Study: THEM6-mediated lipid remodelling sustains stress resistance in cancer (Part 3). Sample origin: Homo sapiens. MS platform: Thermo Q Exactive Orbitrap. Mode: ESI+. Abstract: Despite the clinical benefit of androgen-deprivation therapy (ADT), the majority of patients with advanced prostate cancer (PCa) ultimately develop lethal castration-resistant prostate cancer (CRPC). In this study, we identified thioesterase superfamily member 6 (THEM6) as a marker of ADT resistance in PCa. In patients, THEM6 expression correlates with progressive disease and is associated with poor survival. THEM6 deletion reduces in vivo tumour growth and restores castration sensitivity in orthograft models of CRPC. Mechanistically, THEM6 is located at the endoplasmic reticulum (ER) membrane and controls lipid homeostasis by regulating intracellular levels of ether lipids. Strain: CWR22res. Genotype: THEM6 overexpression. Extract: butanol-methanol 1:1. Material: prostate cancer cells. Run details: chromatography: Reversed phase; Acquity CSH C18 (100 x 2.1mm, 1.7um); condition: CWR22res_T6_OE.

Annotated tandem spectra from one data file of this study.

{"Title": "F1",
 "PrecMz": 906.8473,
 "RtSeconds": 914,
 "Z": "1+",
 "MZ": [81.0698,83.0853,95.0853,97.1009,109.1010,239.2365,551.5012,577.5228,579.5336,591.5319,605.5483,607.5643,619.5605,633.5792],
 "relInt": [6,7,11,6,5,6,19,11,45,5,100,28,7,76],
 "assignment": ["C6H9+","C6H11+","C7H11+","C7H13+","C8H13+","C16H31O+","C35H67O4+","","C37H71O4+","C38H71O4+","C39H73O4+","C39H75O4+","","C41H77O4+"]}
Call: triacylglycerol; TG 54:1; C57H108O6; [M+NH4]+. Sum composition; the individual chains are not resolved.

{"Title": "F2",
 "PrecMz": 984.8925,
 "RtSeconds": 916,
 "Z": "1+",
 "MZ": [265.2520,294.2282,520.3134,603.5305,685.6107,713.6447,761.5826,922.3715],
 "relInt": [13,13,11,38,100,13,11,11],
 "assignment": ["C18H33O+","","","C39H71O4+","C45H81O4+","C47H85O4+","",""]}
Call: triacylglycerol; TG 60:4; C63H114O6; [M+NH4]+. Only the total of carbons and double bonds is known.

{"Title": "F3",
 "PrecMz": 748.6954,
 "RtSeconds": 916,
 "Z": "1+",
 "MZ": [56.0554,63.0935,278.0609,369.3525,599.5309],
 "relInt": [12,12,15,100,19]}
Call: Fragments are those of a cholesteryl ester. Mass fits CE 24:3, C51H86O2, as [M+NH4]+. Double-bond position and branching are not determined.

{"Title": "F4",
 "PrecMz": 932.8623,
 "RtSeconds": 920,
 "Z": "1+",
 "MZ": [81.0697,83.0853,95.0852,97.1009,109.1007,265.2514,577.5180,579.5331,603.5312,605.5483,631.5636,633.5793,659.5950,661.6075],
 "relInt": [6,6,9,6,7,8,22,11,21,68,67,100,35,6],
 "assignment": ["C6H9+","C6H11+","C7H11+","C7H13+","C8H13+","C18H33O+","C37H69O4+","C37H71O4+","C39H71O4+","C39H73O4+","C41H75O4+","C41H77O4+","C43H79O4+",""]}
Call: triacylglycerol; TG 56:2; C59H110O6; [M+NH4]+. Sum composition; the individual chains are not resolved.

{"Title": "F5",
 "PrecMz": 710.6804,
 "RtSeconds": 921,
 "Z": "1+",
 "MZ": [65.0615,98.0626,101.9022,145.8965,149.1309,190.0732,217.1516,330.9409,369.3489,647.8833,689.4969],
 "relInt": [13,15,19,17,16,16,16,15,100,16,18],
 "assignment": ["","","","","","","","","C27H45+","",""]}
Call: Level 3: CE 21:1 | C48H84O2 | [M+NH4]+. The chain is known only by its carbons and double bonds.

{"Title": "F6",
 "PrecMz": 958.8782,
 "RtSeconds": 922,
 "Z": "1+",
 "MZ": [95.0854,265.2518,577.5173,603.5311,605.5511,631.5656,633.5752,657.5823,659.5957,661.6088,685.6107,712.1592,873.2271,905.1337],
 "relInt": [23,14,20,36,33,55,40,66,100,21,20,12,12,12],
 "assignment": ["C7H11+","C18H33O+","C37H69O4+","C39H71O4+","C39H73O4+","C41H75O4+","","C43H77O4+","C43H79O4+","C43H81O4+","C45H81O4+","","",""]}
Call: Lipid: TG 58:3 (C61H112O6, [M+NH4]+). Only the total of carbons and double bonds is known.

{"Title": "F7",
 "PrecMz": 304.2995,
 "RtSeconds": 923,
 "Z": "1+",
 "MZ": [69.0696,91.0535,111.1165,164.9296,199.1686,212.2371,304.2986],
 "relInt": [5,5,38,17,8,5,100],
 "assignment": ["C5H9+","C7H7+","C8H15+ (C13H23N lost)","","","C14H30N+ (C7H8 lost)","C21H38N+ precursor"]}
Call: Composition C21H38N+; not identified further. (p = 0.97)

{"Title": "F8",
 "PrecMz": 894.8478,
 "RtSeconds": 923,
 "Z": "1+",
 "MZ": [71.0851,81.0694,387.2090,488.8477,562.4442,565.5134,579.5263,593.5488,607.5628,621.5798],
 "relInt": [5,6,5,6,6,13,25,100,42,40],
 "assignment": ["C5H11+","C6H9+","","","","","","C38H73O4+","C39H75O4+","C40H77O4+"]}
Call: Level 3: TG 53:0 | C56H108O6 | [M+NH4]+.

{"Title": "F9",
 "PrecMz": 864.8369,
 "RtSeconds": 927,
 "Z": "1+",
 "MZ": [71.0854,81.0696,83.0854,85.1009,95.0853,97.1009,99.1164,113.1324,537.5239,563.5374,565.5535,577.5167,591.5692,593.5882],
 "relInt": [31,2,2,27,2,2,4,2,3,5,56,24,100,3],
 "assignment": ["C5H11+","","","C6H13+","","","C7H15+","","","C37H71O3+","C37H73O3+","","C39H75O3+",""]}
Call: Likely formula C55H106O5 ([M+NH4]+, ion C55H110NO5+). Likely class: Glycerolipids. (p = 0.99)

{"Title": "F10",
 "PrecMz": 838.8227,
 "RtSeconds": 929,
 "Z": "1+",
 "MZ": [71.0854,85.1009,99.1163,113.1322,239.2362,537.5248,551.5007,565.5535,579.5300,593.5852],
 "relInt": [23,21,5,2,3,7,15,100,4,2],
 "assignment": ["C5H11+","C6H13+","C7H15+","","","C35H69O3+","","C37H73O3+","",""]}
Call: Likely formula C53H104O5 ([M+NH4]+, ion C53H108NO5+). Likely class: Glycerolipids. (p = 0.98)

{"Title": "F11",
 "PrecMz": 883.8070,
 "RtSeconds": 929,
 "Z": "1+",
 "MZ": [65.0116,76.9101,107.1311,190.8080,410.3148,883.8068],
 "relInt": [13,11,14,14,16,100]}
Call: No annotation.

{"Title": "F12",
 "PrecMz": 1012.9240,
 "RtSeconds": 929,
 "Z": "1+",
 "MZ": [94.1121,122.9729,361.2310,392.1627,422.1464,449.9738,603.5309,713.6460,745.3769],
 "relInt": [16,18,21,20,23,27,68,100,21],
 "assignment": ["","","","","","","C39H71O4+","",""]}
Call: triacylglycerol; TG 62:4; C65H118O6; [M+NH4]+. Only the total of carbons and double bonds is known.

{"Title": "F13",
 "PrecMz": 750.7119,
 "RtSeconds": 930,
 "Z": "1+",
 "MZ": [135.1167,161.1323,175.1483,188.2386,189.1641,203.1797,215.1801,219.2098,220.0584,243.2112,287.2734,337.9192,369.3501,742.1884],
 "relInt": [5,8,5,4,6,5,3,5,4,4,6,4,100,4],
 "assignment": ["C10H15+","C12H17+","C13H19+","","C14H21+","C15H23+","","C16H27+","","","C21H35+","","C27H45+",""]}
Call: Lipid: CE 24:2 (C51H88O2, [M+NH4]+). Double-bond position and branching are not determined.

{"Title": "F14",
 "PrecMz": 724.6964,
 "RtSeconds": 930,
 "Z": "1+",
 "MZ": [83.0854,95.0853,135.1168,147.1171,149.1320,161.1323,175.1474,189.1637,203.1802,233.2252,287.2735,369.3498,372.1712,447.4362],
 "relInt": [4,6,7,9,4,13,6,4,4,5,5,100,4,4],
 "assignment": ["C6H11+","C7H11+","C10H15+","C11H15+","C11H17+","C12H17+","C13H19+","C14H21+","","C17H29+","C21H35+","C27H45+","",""]}
Call: Level 3: CE 22:1 | C49H86O2 | [M+NH4]+.

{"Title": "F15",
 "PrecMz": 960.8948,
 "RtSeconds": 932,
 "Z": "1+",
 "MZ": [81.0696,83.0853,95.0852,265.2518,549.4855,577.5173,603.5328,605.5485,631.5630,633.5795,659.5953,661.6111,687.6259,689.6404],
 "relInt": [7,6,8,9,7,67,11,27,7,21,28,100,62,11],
 "assignment": ["C6H9+","C6H11+","C7H11+","C18H33O+","C35H65O4+","C37H69O4+","C39H71O4+","C39H73O4+","C41H75O4+","C41H77O4+","C43H79O4+","C43H81O4+","C45H83O4+","C45H85O4+"]}
Call: [M+NH4]+ of TG 58:2, C61H114O6 (rule-based lipid annotation). Only the total of carbons and double bonds is known.

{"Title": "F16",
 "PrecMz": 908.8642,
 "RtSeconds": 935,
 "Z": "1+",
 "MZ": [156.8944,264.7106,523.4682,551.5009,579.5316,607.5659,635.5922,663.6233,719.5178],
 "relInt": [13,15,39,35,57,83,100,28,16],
 "assignment": ["","","C33H63O4+","C35H67O4+","C37H71O4+","C39H75O4+","","C43H83O4+",""]}
Call: triacylglycerol; TG 54:0; C57H110O6; [M+NH4]+.

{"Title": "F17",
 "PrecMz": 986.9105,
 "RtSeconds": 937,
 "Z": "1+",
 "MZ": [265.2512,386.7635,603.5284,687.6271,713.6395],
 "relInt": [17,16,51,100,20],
 "assignment": ["C18H33O+","","","C45H83O4+","C47H85O4+"]}
Call: Level 3: TG 60:3 | C63H116O6 | [M+NH4]+. Only the total of carbons and double bonds is known.

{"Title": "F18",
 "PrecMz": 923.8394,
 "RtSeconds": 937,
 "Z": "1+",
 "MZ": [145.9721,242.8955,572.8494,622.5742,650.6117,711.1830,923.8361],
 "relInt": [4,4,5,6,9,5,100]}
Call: No confident match or formula.

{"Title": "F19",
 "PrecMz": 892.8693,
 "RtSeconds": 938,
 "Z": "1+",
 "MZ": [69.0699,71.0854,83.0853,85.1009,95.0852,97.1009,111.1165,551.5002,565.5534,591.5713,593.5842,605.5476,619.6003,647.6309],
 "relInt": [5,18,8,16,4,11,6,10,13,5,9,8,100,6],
 "assignment": ["C5H9+","C5H11+","C6H11+","C6H13+","C7H11+","C7H13+","C8H15+","C35H67O4+","C37H73O3+","C39H75O3+","C39H77O3+","","C41H79O3+","C43H83O3+"]}
Call: Best ion formula, uncertain: C57H114NO5+.

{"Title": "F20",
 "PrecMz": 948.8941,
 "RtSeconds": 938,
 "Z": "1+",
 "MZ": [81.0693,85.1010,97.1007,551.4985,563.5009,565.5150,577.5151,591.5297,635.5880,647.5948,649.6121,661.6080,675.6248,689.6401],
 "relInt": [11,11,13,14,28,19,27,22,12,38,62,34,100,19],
 "assignment": ["C6H9+","C6H13+","C7H13+","","C36H67O4+","C36H69O4+","C37H69O4+","","","C42H79O4+","C42H81O4+","C43H81O4+","C44H83O4+","C45H85O4+"]}
Call: triacylglycerol; TG 57:1; C60H114O6; [M+NH4]+. Sum composition; the individual chains are not resolved.

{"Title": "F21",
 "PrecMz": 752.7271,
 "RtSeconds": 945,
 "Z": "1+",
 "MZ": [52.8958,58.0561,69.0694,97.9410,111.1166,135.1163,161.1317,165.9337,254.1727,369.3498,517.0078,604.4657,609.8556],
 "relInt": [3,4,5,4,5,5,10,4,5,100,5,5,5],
 "assignment": ["","","C5H9+","","C8H15+","C10H15+","C12H17+","","","C27H45+","","",""]}
Call: Fragments are those of a cholesteryl ester. Mass fits CE 24:1, C51H90O2, as [M+NH4]+. The chain is known only by its carbons and double bonds.

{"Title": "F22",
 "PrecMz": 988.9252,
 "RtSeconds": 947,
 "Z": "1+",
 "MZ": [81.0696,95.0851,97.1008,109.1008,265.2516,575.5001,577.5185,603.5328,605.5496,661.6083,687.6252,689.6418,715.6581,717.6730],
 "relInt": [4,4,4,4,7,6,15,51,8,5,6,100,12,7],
 "assignment": ["","C7H11+","C7H13+","","C18H33O+","C37H67O4+","C37H69O4+","C39H71O4+","C39H73O4+","C43H81O4+","C45H83O4+","C45H85O4+","C47H87O4+","C47H89O4+"]}
Call: Lipid: TG 60:2 (C63H118O6, [M+NH4]+). Sum composition; the individual chains are not resolved.

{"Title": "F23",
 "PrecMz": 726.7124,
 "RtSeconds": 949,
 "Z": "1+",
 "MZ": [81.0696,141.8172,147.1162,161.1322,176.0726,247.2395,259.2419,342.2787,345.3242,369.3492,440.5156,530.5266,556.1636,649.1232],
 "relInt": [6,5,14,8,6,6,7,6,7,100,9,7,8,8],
 "assignment": ["C6H9+","","C11H15+","C12H17+","","","C19H31+","C23H36NO+","","C27H45+","","C36H68NO+ (C13H24O lost)","",""]}
Call: [M+NH4]+ of CE 22:0, C49H88O2 (rule-based lipid annotation). Branching and the place of the chain on the backbone are not determined.

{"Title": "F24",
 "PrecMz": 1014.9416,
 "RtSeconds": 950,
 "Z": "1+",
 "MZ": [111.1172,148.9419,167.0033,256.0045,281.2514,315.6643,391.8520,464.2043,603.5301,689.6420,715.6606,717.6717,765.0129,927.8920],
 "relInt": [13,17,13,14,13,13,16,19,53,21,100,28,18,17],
 "assignment": ["C8H15+","","","","","","","","C39H71O4+","C45H85O4+","C47H87O4+","C47H89O4+","","C61H117NO4+•"]}
Call: [M+NH4]+ of TG 62:3, C65H120O6 (rule-based lipid annotation). Sum composition; the individual chains are not resolved.

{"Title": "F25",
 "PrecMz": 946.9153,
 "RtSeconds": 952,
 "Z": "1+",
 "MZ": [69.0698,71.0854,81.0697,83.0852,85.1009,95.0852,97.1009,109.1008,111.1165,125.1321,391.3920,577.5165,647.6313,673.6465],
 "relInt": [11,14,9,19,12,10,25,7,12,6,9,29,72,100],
 "assignment": ["C5H9+","C5H11+","C6H9+","C6H11+","C6H13+","C7H11+","C7H13+","C8H13+","C8H15+","C9H17+","C27H51O+","C37H69O4+","C43H83O3+","C45H85O3+"]}
Call: Best ion formula, uncertain: C61H120NO5+.

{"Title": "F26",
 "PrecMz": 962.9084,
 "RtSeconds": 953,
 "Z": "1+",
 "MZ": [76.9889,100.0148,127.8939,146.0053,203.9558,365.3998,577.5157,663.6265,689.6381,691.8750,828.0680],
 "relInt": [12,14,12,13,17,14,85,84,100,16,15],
 "assignment": ["","","","","","","C37H69O4+","C43H83O4+","","",""]}
Call: triacylglycerol; TG 58:1; C61H116O6; [M+NH4]+. Sum composition; the individual chains are not resolved.

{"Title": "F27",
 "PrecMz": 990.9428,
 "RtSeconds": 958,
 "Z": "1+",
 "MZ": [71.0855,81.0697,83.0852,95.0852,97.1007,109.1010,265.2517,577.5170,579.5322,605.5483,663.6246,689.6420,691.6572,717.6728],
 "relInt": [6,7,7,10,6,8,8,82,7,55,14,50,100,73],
 "assignment": ["C5H11+","C6H9+","C6H11+","C7H11+","C7H13+","C8H13+","C18H33O+","C37H69O4+","C37H71O4+","C39H73O4+","C43H83O4+","C45H85O4+","C45H87O4+","C47H89O4+"]}
Call: Level 3: TG 60:1 | C63H120O6 | [M+NH4]+. Sum composition; the individual chains are not resolved.
